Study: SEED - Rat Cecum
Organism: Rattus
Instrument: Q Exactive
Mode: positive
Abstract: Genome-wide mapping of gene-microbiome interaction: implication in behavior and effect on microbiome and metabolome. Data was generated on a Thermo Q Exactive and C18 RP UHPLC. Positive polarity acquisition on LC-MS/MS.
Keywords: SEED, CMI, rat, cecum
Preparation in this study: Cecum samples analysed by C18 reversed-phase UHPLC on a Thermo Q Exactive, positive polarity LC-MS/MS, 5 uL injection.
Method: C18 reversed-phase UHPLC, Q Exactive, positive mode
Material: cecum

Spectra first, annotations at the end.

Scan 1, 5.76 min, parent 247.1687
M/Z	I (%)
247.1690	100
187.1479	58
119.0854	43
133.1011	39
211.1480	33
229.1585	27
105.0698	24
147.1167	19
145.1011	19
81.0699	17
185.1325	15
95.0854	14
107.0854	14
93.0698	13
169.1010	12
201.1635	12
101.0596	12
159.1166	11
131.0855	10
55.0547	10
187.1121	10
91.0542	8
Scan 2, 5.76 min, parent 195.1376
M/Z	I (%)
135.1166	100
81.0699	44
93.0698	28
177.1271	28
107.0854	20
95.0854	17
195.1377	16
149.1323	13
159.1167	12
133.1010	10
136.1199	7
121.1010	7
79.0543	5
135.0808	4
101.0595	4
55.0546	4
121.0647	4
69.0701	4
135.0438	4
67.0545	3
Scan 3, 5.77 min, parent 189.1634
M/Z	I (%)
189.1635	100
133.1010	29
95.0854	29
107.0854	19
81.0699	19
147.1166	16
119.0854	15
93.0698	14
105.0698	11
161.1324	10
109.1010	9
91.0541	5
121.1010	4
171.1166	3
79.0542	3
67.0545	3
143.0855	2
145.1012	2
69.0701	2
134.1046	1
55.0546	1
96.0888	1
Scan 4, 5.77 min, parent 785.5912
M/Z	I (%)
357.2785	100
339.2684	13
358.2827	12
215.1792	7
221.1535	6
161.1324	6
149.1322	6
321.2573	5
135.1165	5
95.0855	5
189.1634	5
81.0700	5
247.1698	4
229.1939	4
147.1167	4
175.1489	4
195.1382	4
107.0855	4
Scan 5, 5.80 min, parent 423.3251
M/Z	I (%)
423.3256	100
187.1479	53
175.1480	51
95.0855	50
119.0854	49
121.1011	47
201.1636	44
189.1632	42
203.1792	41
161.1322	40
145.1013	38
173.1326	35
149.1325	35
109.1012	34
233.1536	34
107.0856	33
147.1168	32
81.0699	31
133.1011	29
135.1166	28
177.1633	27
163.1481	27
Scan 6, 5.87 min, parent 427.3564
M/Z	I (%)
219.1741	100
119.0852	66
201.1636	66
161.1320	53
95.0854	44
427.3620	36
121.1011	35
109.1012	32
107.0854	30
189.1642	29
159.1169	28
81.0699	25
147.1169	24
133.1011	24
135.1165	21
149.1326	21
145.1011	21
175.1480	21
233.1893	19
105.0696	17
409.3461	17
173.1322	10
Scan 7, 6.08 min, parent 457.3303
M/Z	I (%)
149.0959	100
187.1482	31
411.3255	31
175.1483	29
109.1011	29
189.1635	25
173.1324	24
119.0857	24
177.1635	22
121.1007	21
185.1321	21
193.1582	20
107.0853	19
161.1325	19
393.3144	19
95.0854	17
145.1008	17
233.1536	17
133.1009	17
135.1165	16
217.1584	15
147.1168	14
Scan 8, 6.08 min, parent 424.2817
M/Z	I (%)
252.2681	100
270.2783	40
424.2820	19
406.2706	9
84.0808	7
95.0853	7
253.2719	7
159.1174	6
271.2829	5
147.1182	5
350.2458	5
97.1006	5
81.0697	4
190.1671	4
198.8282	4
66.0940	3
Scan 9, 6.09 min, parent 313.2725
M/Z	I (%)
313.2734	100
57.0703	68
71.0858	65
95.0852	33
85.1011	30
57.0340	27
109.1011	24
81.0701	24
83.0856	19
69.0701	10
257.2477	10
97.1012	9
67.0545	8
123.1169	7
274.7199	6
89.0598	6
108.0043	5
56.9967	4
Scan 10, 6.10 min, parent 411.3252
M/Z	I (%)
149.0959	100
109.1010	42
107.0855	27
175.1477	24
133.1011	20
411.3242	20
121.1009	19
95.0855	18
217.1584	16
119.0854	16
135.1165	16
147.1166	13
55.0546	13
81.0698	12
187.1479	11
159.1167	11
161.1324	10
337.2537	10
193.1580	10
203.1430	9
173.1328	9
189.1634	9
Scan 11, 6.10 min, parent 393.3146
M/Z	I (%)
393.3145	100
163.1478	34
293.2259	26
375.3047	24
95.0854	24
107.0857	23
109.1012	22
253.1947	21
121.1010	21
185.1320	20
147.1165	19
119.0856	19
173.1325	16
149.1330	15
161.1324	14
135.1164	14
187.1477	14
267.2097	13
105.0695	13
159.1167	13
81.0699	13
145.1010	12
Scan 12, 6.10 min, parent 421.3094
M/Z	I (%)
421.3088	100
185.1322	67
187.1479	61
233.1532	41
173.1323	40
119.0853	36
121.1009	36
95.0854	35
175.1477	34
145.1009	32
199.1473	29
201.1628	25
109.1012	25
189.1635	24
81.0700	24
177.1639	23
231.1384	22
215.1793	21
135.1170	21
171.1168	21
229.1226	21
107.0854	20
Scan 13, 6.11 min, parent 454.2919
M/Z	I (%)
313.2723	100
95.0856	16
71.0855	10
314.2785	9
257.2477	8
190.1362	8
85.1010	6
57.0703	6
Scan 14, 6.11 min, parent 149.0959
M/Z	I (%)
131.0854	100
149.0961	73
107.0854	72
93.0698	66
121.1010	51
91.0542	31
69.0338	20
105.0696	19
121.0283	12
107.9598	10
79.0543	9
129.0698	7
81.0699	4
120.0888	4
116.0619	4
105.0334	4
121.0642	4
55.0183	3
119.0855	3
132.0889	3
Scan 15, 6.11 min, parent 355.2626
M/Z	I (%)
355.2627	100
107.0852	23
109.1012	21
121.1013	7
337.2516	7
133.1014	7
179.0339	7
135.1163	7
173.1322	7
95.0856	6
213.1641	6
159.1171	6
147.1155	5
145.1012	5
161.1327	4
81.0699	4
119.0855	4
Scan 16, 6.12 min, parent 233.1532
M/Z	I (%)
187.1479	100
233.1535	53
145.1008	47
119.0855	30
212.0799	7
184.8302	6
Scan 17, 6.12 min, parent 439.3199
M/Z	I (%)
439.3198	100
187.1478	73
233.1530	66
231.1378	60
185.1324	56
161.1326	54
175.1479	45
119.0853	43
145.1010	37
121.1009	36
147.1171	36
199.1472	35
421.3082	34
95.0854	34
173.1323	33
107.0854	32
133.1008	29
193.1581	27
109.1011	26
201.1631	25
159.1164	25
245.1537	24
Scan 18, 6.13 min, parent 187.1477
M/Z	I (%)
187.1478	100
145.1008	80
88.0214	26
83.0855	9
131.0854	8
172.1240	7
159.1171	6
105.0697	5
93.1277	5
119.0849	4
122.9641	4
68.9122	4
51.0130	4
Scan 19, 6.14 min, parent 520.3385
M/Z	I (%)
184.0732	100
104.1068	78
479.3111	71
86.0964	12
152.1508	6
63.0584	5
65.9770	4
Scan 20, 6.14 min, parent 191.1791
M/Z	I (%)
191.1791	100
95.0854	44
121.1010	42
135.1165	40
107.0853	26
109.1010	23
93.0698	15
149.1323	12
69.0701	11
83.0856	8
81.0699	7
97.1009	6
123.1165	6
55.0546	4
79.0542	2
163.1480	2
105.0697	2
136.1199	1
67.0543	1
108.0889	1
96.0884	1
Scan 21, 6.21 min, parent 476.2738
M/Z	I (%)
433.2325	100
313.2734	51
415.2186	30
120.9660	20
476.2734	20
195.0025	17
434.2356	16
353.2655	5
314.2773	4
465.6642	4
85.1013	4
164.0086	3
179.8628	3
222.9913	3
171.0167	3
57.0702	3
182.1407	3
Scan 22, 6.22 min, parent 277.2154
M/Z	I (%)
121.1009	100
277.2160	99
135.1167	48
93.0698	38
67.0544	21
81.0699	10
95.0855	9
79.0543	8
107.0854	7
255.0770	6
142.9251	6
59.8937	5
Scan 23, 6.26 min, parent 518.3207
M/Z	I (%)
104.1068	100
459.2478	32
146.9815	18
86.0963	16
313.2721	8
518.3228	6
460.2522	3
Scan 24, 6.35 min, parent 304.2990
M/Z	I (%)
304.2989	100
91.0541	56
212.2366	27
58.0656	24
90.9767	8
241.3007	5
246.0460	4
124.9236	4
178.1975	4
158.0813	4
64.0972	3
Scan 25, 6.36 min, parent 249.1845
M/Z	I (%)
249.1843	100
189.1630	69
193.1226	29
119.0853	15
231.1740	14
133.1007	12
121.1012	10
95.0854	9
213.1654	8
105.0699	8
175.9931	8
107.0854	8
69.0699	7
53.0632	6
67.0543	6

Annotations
1 (247.1687): Ion formula C16H23O2+; adduct and structure open. May be an in-source fragment.
Peaks:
55.0547: C4H7+ (loss of C12H16O2)
81.0699: C6H9+ (loss of C10H14O2)
91.0542: C7H7+ (loss of C9H16O2)
93.0698: C7H9+ (loss of C9H14O2)
95.0854: C7H11+ (loss of C9H12O2)
101.0596: C5H9O2+ (loss of C11H14)
105.0698: C8H9+ (loss of C8H14O2)
107.0854: C8H11+ (loss of C8H12O2)
119.0854: C9H11+ (loss of C7H12O2)
131.0855: C10H11+ (loss of C6H12O2)
133.1011: C10H13+ (loss of C6H10O2)
145.1011: C11H13+ (loss of C5H10O2)
147.1167: C11H15+ (loss of C5H8O2)
159.1166: C12H15+ (loss of C4H8O2)
169.1010: C13H13+ (loss of C3H10O2)
185.1325: C14H17+ (loss of C2H6O2)
187.1121: C13H15O+ (loss of C3H8O)
187.1479: C14H19+ (loss of C2H4O2)
201.1635: C15H21+ (loss of CH2O2)
211.1480: C16H19+ (loss of 2 H2O)
229.1585: C16H21O+ (loss of H2O)
247.1690: precursor
2 (195.1376): Ion formula C12H19O2+; adduct and structure open. Class: Lactones.
Peaks:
55.0546: C4H7+ (loss of C8H12O2)
79.0543: C6H7+ (loss of C6H12O2)
81.0699: C6H9+ (loss of C6H10O2)
93.0698: C7H9+ (loss of C5H10O2)
95.0854: C7H11+ (loss of C5H8O2)
101.0595: C5H9O2+ (loss of C7H10)
107.0854: C8H11+ (loss of C4H8O2)
121.1010: C9H13+ (loss of C3H6O2)
133.1010: C10H13+ (loss of C2H6O2)
135.0808: C9H11O+ (loss of C3H8O)
135.1166: C10H15+ (loss of C2H4O2)
149.1323: C11H17+ (loss of CH2O2)
159.1167: C12H15+ (loss of 2 H2O)
177.1271: C12H17O+ (loss of H2O)
195.1377: precursor
3 (189.1634): Ion formula C14H21+; adduct and structure open.
Peaks:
55.0546: C4H7+ (loss of C10H14)
67.0545: C5H7+ (loss of C9H14)
69.0701: C5H9+ (loss of C9H12)
79.0542: C6H7+ (loss of C8H14)
81.0699: C6H9+ (loss of C8H12)
91.0541: C7H7+ (loss of C7H14)
93.0698: C7H9+ (loss of C7H12)
95.0854: C7H11+ (loss of C7H10)
105.0698: C8H9+ (loss of C6H12)
107.0854: C8H11+ (loss of C6H10)
109.1010: C8H13+ (loss of C6H8)
119.0854: C9H11+ (loss of C5H10)
121.1010: C9H13+ (loss of C5H8)
133.1010: C10H13+ (loss of C4H8)
145.1012: C11H13+ (loss of C3H8)
147.1166: C11H15+ (loss of C3H6)
161.1324: C12H17+ (loss of C2H4)
189.1635: precursor
4 (785.5912): Ion formula C48H81O8+; adduct and structure open.
Peaks:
81.0700: C6H9+
95.0855: C7H11+
135.1165: C10H15+
149.1322: C11H17+
161.1324: C12H17+
189.1634: C14H21+
215.1792: C16H23+
221.1535: C14H21O2+
247.1698: C16H23O2+
321.2573: C24H33+
339.2684: C24H35O+
357.2785: C24H37O2+
Ranked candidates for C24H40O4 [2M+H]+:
Deoxycholic acid, CC(CCC(=O)O)C1CCC2C3CCC4CC(O)CCC4(C)C3CC(O)C12C 0.30
ChenoDeoxyCholic acid, CC(CCC(=O)O)C1CCC2C3C(O)CC4CC(O)CCC4(C)C3CCC12C 0.13
Hyodeoxycholic acid, CC(CCC(=O)O)C1CCC2C3CC(O)C4CC(O)CCC4(C)C3CCC12C 0.05
CC(CCC(=O)O)C1CCC2C3CCC4CC(O)CCC4(C)C3C(O)CC12C 0.04
1beta,3alpha-Dihydroxy-5beta-cholan-24-oic Acid, CC(CCC(=O)O)C1CCC2C3CCC4CC(O)CC(O)C4(C)C3CCC12C 0.03
none of these 0.45
5 (423.3251): Ion formula C29H43O2+; adduct and structure open.
Peaks:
81.0699: C6H9+
95.0855: C7H11+
107.0856: C8H11+
109.1012: C8H13+
119.0854: C9H11+
121.1011: C9H13+
133.1011: C10H13+
135.1166: C10H15+
145.1013: C11H13+
147.1168: C11H15+
149.1325: C11H17+
161.1322: C12H17+
163.1481: C12H19+
173.1326: C13H17+
175.1480: C13H19+
177.1633: C13H21+
187.1479: C14H19+
189.1632: C14H21+
201.1636: C15H21+
203.1792: C15H23+
233.1536: C15H21O2+ (loss of C14H22)
423.3256: precursor
6 (427.3564): Ion formula C29H47O2+; adduct and structure open.
Peaks:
81.0699: C6H9+
95.0854: C7H11+
105.0696: C8H9+
107.0854: C8H11+
109.1012: C8H13+
119.0852: C9H11+
121.1011: C9H13+
133.1011: C10H13+
135.1165: C10H15+
145.1011: C11H13+
147.1169: C11H15+
149.1326: C11H17+
159.1169: C12H15+
161.1320: C12H17+
173.1322: C13H17+
175.1480: C13H19+
189.1642: C14H21+
201.1636: C15H21+
219.1741: C15H23O+
233.1893: C16H25O+ (loss of C13H22O)
409.3461: C29H45O+ (loss of H2O)
7 (457.3303): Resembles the [M+H]+ spectrum of Betulonic acid (C=C(C)C1CCC2(C(=O)O)CCC3(C)C(CCC4C5(C)CCC(=O)C(C)(C)C5CCC43C)C12, m/z 455.3520); the precursor differs by +O -CH2. (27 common, 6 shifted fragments) Formula C29H44O4, [M+H]+. The scaffold is a hypothesis.
Peaks:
95.0854: C7H11+
107.0853: C8H11+
109.1011: C8H13+
119.0857: C9H11+
121.1007: C9H13+
133.1009: C10H13+
135.1165: C10H15+
145.1008: C11H13+
147.1168: C11H15+
149.0959: C10H13O+
161.1325: C12H17+
173.1324: C13H17+
175.1483: C13H19+
177.1635: C13H21+
185.1321: C14H17+
187.1482: C14H19+
189.1635: C14H21+
193.1582: C13H21O+
217.1584: C15H21O+
233.1536: C15H21O2+
393.3144: C28H41O+ (loss of CH2O2 + H2O)
411.3255: C28H43O2+ (loss of CH2O2)
8 (424.2817): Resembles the [M+H]+ spectrum of LPE O-16:1 (m/z 438.2979); the precursor differs by -CH2. 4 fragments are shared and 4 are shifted. Likely C20H42NO6P, observed as [M+H]+. Suggests one CH2 fewer (demethylated form or lower homolog). The scaffold is a hypothesis.
Peaks:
81.0697: C6H9+
84.0808: C5H10N+
95.0853: C7H11+
97.1006: C7H13+
252.2681: C17H34N+ (loss of C3H9O6P)
270.2783: C17H36NO+ (loss of C3H7O5P)
350.2458: C17H37NO4P+ (loss of C3H6O2)
406.2706: C20H41NO5P+ (loss of H2O)
424.2820: precursor
9 (313.2725): Ion formula C19H37O3+; adduct and structure open. Class: Glycerolipids. May be an in-source fragment.
Peaks:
56.9967: C2HO2+
57.0340: C3H5O+
57.0703: C4H9+
67.0545: C5H7+
69.0701: C5H9+
71.0858: C5H11+
81.0701: C6H9+
83.0856: C6H11+
85.1011: C6H13+
95.0852: C7H11+
97.1012: C7H13+
109.1011: C8H13+
123.1169: C9H15+ (loss of C10H22O3)
257.2477: C16H33O2+ (loss of C3H4O)
313.2734: precursor
10 (411.3252): Ion formula C28H43O2+; adduct and structure open. May be an in-source fragment of 7.
Peaks:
55.0546: C4H7+
81.0698: C6H9+
95.0855: C7H11+
107.0855: C8H11+
109.1010: C8H13+
119.0854: C9H11+
121.1009: C9H13+
133.1011: C10H13+
135.1165: C10H15+
147.1166: C11H15+
149.0959: C10H13O+
159.1167: C12H15+
161.1324: C12H17+
173.1328: C13H17+
175.1477: C13H19+
187.1479: C14H19+
189.1634: C14H21+
193.1580: C13H21O+
203.1430: C14H19O+
217.1584: C15H21O+ (loss of C13H22O)
337.2537: C24H33O+ (loss of C4H10O)
411.3242: precursor
11 (393.3146): Ion formula C28H41O+; adduct and structure open.
Peaks:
81.0699: C6H9+
95.0854: C7H11+
105.0695: C8H9+
107.0857: C8H11+
109.1012: C8H13+
119.0856: C9H11+
121.1010: C9H13+
135.1164: C10H15+
145.1010: C11H13+
147.1165: C11H15+
149.1330: C11H17+
159.1167: C12H15+
161.1324: C12H17+
163.1478: C12H19+
173.1325: C13H17+
185.1320: C14H17+
187.1477: C14H19+
253.1947: C19H25+ (loss of C9H16O)
267.2097: C20H27+ (loss of C8H14O)
293.2259: C22H29+ (loss of C6H12O)
375.3047: C28H39+ (loss of H2O)
393.3145: precursor
12 (421.3094): Ion formula C29H41O2+; adduct and structure open.
Peaks:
81.0700: C6H9+
95.0854: C7H11+
107.0854: C8H11+
109.1012: C8H13+
119.0853: C9H11+
121.1009: C9H13+
135.1170: C10H15+
145.1009: C11H13+
171.1168: C13H15+
173.1323: C13H17+
175.1477: C13H19+
177.1639: C13H21+
185.1322: C14H17+
187.1479: C14H19+
189.1635: C14H21+
199.1473: C15H19+
201.1628: C15H21+
215.1793: C16H23+
229.1226: C15H17O2+ (loss of C14H24)
231.1384: C15H19O2+ (loss of C14H22)
233.1532: C15H21O2+ (loss of C14H20)
421.3088: precursor
13 (454.2919): LPE 16:0, C21H44NO7P, [M+H]+; lysophosphatidylethanolamine by its class-specific fragments. The spectrum gives chain length, not branching or attachment site.
Peaks:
57.0703: C4H9+
71.0855: C5H11+
85.1010: C6H13+
95.0856: C7H11+
257.2477: C16H33O2+ (loss of C5H12NO5P)
313.2723: C19H37O3+ (loss of C2H8NO4P)
14 (149.0959): Ion formula C10H13O+; adduct and structure open.
Peaks:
69.0338: C4H5O+ (loss of C6H8)
79.0543: C6H7+ (loss of C4H6O)
81.0699: C6H9+ (loss of C4H4O)
91.0542: C7H7+ (loss of C3H6O)
93.0698: C7H9+ (loss of C3H4O)
105.0696: C8H9+ (loss of C2H4O)
107.0854: C8H11+ (loss of C2H2O)
121.1010: C9H13+ (loss of CO)
131.0854: C10H11+ (loss of H2O)
149.0961: precursor
15 (355.2626): Ion formula C24H35O2+; adduct and structure open.
Peaks:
81.0699: C6H9+
95.0856: C7H11+
107.0852: C8H11+
109.1012: C8H13+
119.0855: C9H11+
121.1013: C9H13+
133.1014: C10H13+
135.1163: C10H15+
145.1012: C11H13+
159.1171: C12H15+ (loss of C12H20O2)
161.1327: C12H17+ (loss of C12H18O2)
173.1322: C13H17+ (loss of C11H18O2)
213.1641: C16H21+ (loss of C8H14O2)
337.2516: C24H33O+ (loss of H2O)
355.2627: precursor
16 (233.1532): Ion formula C15H21O2+; adduct and structure open.
Peaks:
119.0855: C9H11+ (loss of C6H10O2)
145.1008: C11H13+ (loss of C4H8O2)
187.1479: C14H19+ (loss of CH2O2)
233.1535: precursor
Ranked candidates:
2-(2-propan-2-yl-2,3-dihydro-1H-inden-5-yl)propanoic acid, CC(C(=O)O)c1ccc2c(c1)CC(C(C)C)C2 as [M+H]+ 0.23
Drechslerine D, C=C1C2C3C(=O)OCC3C1(C)CCC2C(C)(C)O as [M+H-H2O]+ 0.03
none of these 0.74
17 (439.3199): Level 3: related to the [M+H-H2O]+ ion of 3-Hydroxy-11-ursen-28,13-olide, CC1CCC23CCC4(C)C5(C)CCC6C(C)(C)C(O)CCC6(C)C5C=CC4(OC2=O)C3C1C, with +O -CH2 (+1.9793 Da). 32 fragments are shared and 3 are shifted. That gives C29H43O3+. The scaffold is a hypothesis.
Peaks:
95.0854: C7H11+
107.0854: C8H11+
109.1011: C8H13+
119.0853: C9H11+
121.1009: C9H13+
133.1008: C10H13+
145.1010: C11H13+
147.1171: C11H15+
159.1164: C12H15+
161.1326: C12H17+
173.1323: C13H17+
175.1479: C13H19+
185.1324: C14H17+
187.1478: C14H19+
193.1581: C13H21O+
199.1472: C15H19+
201.1631: C15H21+
231.1378: C15H19O2+
439.3198: precursor
18 (187.1477): Ion formula C14H19+; adduct and structure open.
Peaks:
83.0855: C6H11+ (loss of C8H8)
105.0697: C8H9+ (loss of C6H10)
119.0849: C9H11+ (loss of C5H8)
131.0854: C10H11+ (loss of C4H8)
145.1008: C11H13+ (loss of C3H6)
159.1171: C12H15+ (loss of C2H4)
187.1478: precursor
19 (520.3385): Ion formula C26H51NO7P+; adduct and structure open. Class: Glycerophospholipids.
Peaks:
86.0964: C5H12N+
104.1068: C5H14NO+
184.0732: C5H15NO4P+
479.3111: C24H48O7P+ (loss of C2H3N)
20 (191.1791): Ion formula C14H23+; adduct and structure open.
Peaks:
55.0546: C4H7+ (loss of C10H16)
69.0701: C5H9+ (loss of C9H14)
79.0542: C6H7+ (loss of C8H16)
81.0699: C6H9+ (loss of C8H14)
83.0856: C6H11+ (loss of C8H12)
93.0698: C7H9+ (loss of C7H14)
95.0854: C7H11+ (loss of C7H12)
97.1009: C7H13+ (loss of C7H10)
107.0853: C8H11+ (loss of C6H12)
109.1010: C8H13+ (loss of C6H10)
121.1010: C9H13+ (loss of C5H10)
123.1165: C9H15+ (loss of C5H8)
135.1165: C10H15+ (loss of C4H8)
149.1323: C11H17+ (loss of C3H6)
163.1480: C12H19+ (loss of C2H4)
191.1791: precursor
21 (476.2738): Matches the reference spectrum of LPE 16:0: C21H44NO7P, ion [M+Na]+. Class: lysophosphatidylethanolamine.
Peaks:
164.0086: C2H8NNaO4P+
195.0025: C3H9NaO6P+
313.2734: C19H37O3+ (loss of C2H7NNaO4P)
353.2655: C19H38NaO4+ (loss of C2H6NO3P)
433.2325: C19H39NaO7P+ (loss of C2H5N)
476.2734: precursor
22 (277.2154): Ion formula C18H29O2+; adduct and structure open.
Peaks:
67.0544: C5H7+
79.0543: C6H7+ (loss of C12H22O2)
81.0699: C6H9+ (loss of C12H20O2)
93.0698: C7H9+ (loss of C11H20O2)
95.0855: C7H11+ (loss of C11H18O2)
107.0854: C8H11+ (loss of C10H18O2)
121.1009: C9H13+ (loss of C9H16O2)
135.1167: C10H15+ (loss of C8H14O2)
277.2160: precursor
23 (518.3207): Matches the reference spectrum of LPC 16:0: C24H50NO7P, ion [M+Na]+. (lysophosphatidylcholine).
Peaks:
86.0963: C5H12N+
104.1068: C5H14NO+
146.9815: C2H5NaO4P+
313.2721: C19H37O3+
459.2478: C21H41NaO7P+ (loss of C3H9N)
518.3228: precursor
24 (304.2990): [M]+ of C21H38N: Benzododecinium, CCCCCCCCCCCC[N+](C)(C)Cc1ccccc1, or an isomer much like it. Class: Benzene and substituted derivatives.
Peaks:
58.0656: C3H8N+
91.0541: C7H7+
212.2366: C14H30N+ (loss of C7H8)
304.2989: precursor
Ranked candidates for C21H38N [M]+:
Benzododecinium, CCCCCCCCCCCC[N+](C)(C)Cc1ccccc1 0.95
none of these 0.05
25 (249.1845): Ion formula C16H25O2+; adduct and structure open.
Peaks:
67.0543: C5H7+ (loss of C11H18O2)
69.0699: C5H9+ (loss of C11H16O2)
95.0854: C7H11+ (loss of C9H14O2)
105.0699: C8H9+ (loss of C8H16O2)
107.0854: C8H11+ (loss of C8H14O2)
119.0853: C9H11+ (loss of C7H14O2)
121.1012: C9H13+ (loss of C7H12O2)
133.1007: C10H13+ (loss of C6H12O2)
189.1630: C14H21+ (loss of C2H4O2)
193.1226: C12H17O2+ (loss of C4H8)
231.1740: C16H23O+ (loss of H2O)
249.1843: precursor
